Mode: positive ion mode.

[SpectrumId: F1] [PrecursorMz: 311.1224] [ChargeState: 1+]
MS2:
- 165.0546:100 C9H9O3+ loss of C5H10N2O3
- 136.0756:86 C8H10NO+ loss of C6H9NO5
- 182.0811:81 C9H12NO3+ loss of C5H7NO3
- 70.0654:46
- 213.1232:46
- 84.0444:32 C4H6NO+
- 123.0439:20 C7H7O2+ loss of C7H12N2O4
- 311.1227:16 C14H19N2O6+ precursor
- 130.0498:15 C5H8NO3+ loss of C9H11NO3
- 147.0440:15 C9H7O2+ loss of C5H12N2O4
- 116.0705:13
- 120.0808:12
- 202.0862:12 C12H12NO2+ loss of C2H7NO4
- 84.0808:11
Interpretation: [M+H]+ of C14H18N2O6. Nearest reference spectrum Glutamyltyrosine, NC(CCC(O)=NC(Cc1ccc(O)cc1)C(=O)O)C(=O)O; the fit is partial, so an isomer is as likely. The spectrum does not separate it from alpha-Glutamyl-Tyrosine (NC(CCC(=O)O)C(=O)NC(Cc1ccc(O)cc1)C(=O)O). Belongs to Organic acids and derivatives / Carboxylic acids and derivatives. It comes off at 0.5 min.

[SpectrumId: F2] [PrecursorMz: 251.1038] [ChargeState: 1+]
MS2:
- 233.0921:100 C12H13N2O3+ loss of H2O
- 251.1031:82 C12H15N2O4+ precursor
- 104.1068:58
- 86.0965:53
- 207.0760:34 C10H11N2O3+ loss of C2H4O
- 84.0807:28 C5H10N+ loss of C7H5NO4
- 72.0810:20 C4H10N+ loss of C8H5NO4
- 180.0655:19 C9H10NO3+ loss of C3H5NO
- 232.9281:18
- 205.0972:18 C11H13N2O2+ loss of CH2O2
- 228.9136:17
- 132.1019:10
- 134.0325:9
- 136.0617:8
Interpretation: Composition C12H15N2O4+; not identified further. It comes off at 1.5 min.

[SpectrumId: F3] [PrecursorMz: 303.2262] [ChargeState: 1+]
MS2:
- 84.0808:100 C5H10N+
- 303.2267:74 C15H31N2O4+ precursor
- 130.0862:61 C6H12NO2+ loss of C9H19NO2
- 72.0809:30 C4H10N+
- 86.0964:29 C5H12N+
- 116.1066:25 C6H14NO+ loss of C9H17NO3
- 133.1332:20 C6H17N2O+ loss of C9H14O3
- 129.1021:18 C6H13N2O+ loss of C9H18O3
- 70.0654:14 C4H8N+
- 258.2051:12 C14H28NO3+ loss of CH3NO
- 142.1227:6 C8H16NO+ loss of C7H15NO3
- 128.0706:5 C6H10NO2+ loss of C9H21NO2
- 174.1493:5 C9H20NO2+ loss of C6H11NO2
- 156.1392:4 C9H18NO+ loss of C6H13NO3
Interpretation: Likely formula C15H30N2O4 ([M+H]+, ion C15H31N2O4+). Class: Carboxylic acids and derivatives. It comes off at 1.5 min.
Chance of each structure for C15H30N2O4 [M+H]+: CCCCCCC(O)CC(=O)NC(CCCCN)C(=O)O (in silico) 0.14; 3-hydroxydecanoyl ornithine, CCCCCCCC(O)CC(=O)NC(CCCN)C(=O)O 0.11; something else 0.75

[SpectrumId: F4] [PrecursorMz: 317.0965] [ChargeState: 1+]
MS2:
- 158.0437:100
- 182.0422:41
- 159.1128:35
- 156.0631:32 C5H11NNaO3+ loss of C6H3N5O
- 86.0964:26 C5H12N+
- 116.0705:19 C5H10NO2+
- 173.1286:18
- 72.0810:15 C4H10N+
- 184.0231:13
- 84.0809:11 C5H10N+
- 70.0654:10 C4H8N+
- 187.1075:9
- 146.0599:8
- 129.1019:8
Interpretation: Likely formula C11H14N6O4 ([M+Na]+, ion C11H14N6NaO4+). Another ion of the same compound would help confirm this. It comes off at 1.7 min.

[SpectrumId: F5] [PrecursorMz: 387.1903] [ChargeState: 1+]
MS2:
- 60.0812:100 C3H10N+
- 387.1910:83 C21H27N2O5+ precursor
- 162.0548:81 C9H8NO2+
- 222.0761:44 C11H12NO4+ loss of C10H15NO
- 86.0965:43 C5H12N+
- 121.0646:41 C8H9O+
- 107.0490:39 C7H7O+
- 136.0757:35 C8H10NO+
- 72.0810:25 C4H10N+
- 147.0439:24 C9H7O2+
- 70.0654:23 C4H8N+
- 208.0602:23 C10H10NO4+ loss of C11H17NO
- 84.0809:19 C5H10N+
- 116.0705:13 C5H10NO2+
Interpretation: Likely formula C21H27N2O5 ([M]+, ion C21H27N2O5+). Class: Carboxylic acids and derivatives. It comes off at 1.7 min.
Chance of each structure for C21H27N2O5 [M]+: C[N+](C)(C)C(Cc1ccc(O)cc1)C(=O)NC(Cc1ccc(O)cc1)C(=O)O (in silico) 0.22; something else 0.78

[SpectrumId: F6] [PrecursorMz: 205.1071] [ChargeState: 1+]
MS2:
- 123.0804:100 C8H11O+ loss of CH6O4
- 151.0754:91 C9H11O2+ loss of 3 H2O
- 147.0803:33
- 81.0699:29 C6H9+ loss of C3H8O5
- 95.0855:27 C7H11+ loss of C2H6O5
- 138.0546:27
- 139.9820:23
- 126.0550:22
- 141.0910:19 C8H13O2+ loss of CH2O2 + H2O
- 60.0448:15
- 163.9403:14
- 141.9780:13
- 187.0962:13 C9H15O4+ loss of H2O
- 144.0653:12
Interpretation: Likely formula C9H16O5 ([M+H]+, ion C9H17O5+). It comes off at 1.8 min.
Chance of each structure for C9H16O5 [M+H]+: 4-hydroxynonanedioic acid, O=C(O)CCCCC(O)CCC(=O)O 0.14; 3-hydroxynonanedioic acid, O=C(O)CCCCCC(O)CC(=O)O (in silico) 0.03; something else 0.83

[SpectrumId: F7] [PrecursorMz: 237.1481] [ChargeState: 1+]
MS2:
- 237.1480:100 C14H21O3+ precursor
- 121.0646:95 C8H9O+ loss of C6H12O2
- 135.0804:69 C9H11O+ loss of C5H10O2
- 219.1378:43 C14H19O2+ loss of H2O
- 107.0854:40 C8H11+ loss of C6H10O3
- 219.0650:37
- 149.0594:37 C9H9O2+ loss of C5H12O
- 93.0699:36 C7H9+ loss of C7H12O3
- 201.1267:34 C14H17O+ loss of 2 H2O
- 69.0701:31 C5H9+ loss of C9H12O3
- 79.0543:29 C6H7+ loss of C8H14O3
- 173.1322:29 C13H17+ loss of CH2O2 + H2O
- 159.1166:27 C12H15+ loss of C2H6O3
- 183.1167:25 C14H15+ loss of 3 H2O
Interpretation: The ion is best explained as C14H21O3+. It comes off at 1.9 min.

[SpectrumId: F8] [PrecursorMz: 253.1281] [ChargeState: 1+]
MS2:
- 253.1287:100 C11H17N4O3+ precursor
- 236.1031:24 C11H14N3O3+ loss of NH3
- 194.0809:20 C10H12NO3+ loss of CH5N3
- 122.0962:19 C8H12N+ loss of C3H5N3O3
- 152.0342:16 C7H6NO3+ loss of C4H11N3
- 104.1068:12 C5H14NO+ loss of C6H3N3O2
- 150.0911:10 C9H12NO+ loss of C2H5N3O2
- 236.1393:7
- 164.1181:6 C9H14N3+ loss of C2H3NO3
- 147.0915:6 C9H11N2+ loss of C2H6N2O3
- 72.0811:6 C4H10N+ loss of C7H7N3O3
- 192.1134:6 C10H14N3O+ loss of CH3NO2
- 193.0975:5 C10H13N2O2+ loss of CH4N2O
- 120.0803:5 C8H10N+ loss of C3H7N3O3
Interpretation: Likely formula C11H16N4O3 ([M+H]+, ion C11H17N4O3+). It comes off at 1.9 min.

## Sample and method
Species: Mus musculus
MS platform: Q Exactive
Sample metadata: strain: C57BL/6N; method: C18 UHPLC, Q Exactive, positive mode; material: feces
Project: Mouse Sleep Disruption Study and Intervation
Tags: Sleep Disruption
Repository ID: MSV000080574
